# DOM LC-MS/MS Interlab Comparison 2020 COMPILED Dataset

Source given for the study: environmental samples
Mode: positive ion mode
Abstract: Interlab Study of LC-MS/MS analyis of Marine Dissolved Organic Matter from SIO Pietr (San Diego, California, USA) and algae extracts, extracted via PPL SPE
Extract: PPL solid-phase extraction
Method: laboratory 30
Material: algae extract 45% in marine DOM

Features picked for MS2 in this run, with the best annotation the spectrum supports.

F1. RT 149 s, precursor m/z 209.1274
25-100%:
209.127 [precursor] / 191.117 [C11H15N2O+] / 151.096 / 89.059
5-25%:
192.101 [C11H14NO2+] / 191.081 / 168.065 / 164.106 [C10H14NO+] / 163.074 [C10H11O2+] / 149.059 [C9H9O2+] / 135.080 [C9H11O+] / 133.085 / 59.049 [C3H7O+]
0-5%:
192.064 / 150.091 [C9H12NO+] / 150.054 [C8H8NO2+] / 149.095 [C10H13O+] / 107.070
Composition C11H17N2O2+; not identified further. (p = 0.99)

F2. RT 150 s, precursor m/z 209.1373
25-100%:
133.085 [C6H13O3+] / 89.059 [C4H9O2+]
5-25%:
192.101 / 191.116 / 191.081 / 168.065 / 151.096 [C6H15O4+] / 103.075 [C5H11O2+] / 59.049 [C3H7O+]
0-5%:
149.059 / 107.070 [C4H11O3+]
C9H21O5+; most likely C9H20O5 as [M+H]+. No structure assigned. (p = 0.98).
Structure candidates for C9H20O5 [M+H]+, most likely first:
2-[2-[2-(2-hydroxyethoxy)ethoxy]ethoxy]propan-1-ol, CC(CO)OCCOCCOCCO (in silico), p=0.05
1-[2-[2-(2-hydroxyethoxy)ethoxy]ethoxy]propan-1-ol, CCC(O)OCCOCCOCCO, p=0.05
3-[2-[2-(2-hydroxyethoxy)ethoxy]ethoxy]propan-1-ol, OCCCOCCOCCOCCO (in silico), p=0.03
other, p=0.87

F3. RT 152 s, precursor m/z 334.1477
25-100%:
202.106 [C9H16NO4+] / 184.096 [C9H14NO3+] / 142.086 / 128.070 / 125.059 [C7H9O2+] / 111.043 [C6H7O2+] / 110.059 / 86.059 / 83.049 [C5H7O+]
5-25%:
317.115 / 316.167 / 316.125 / 302.118 / 299.110 / 281.101 [C14H17O6+] / 170.080 [C8H12NO3+] / 152.070 [C8H10NO2+] / 143.069 [C7H11O3+] / 124.075 / 114.091 / 113.059 [C6H9O2+] / 60.044
Composition C14H24NO8+; not identified further. (p = 0.91)
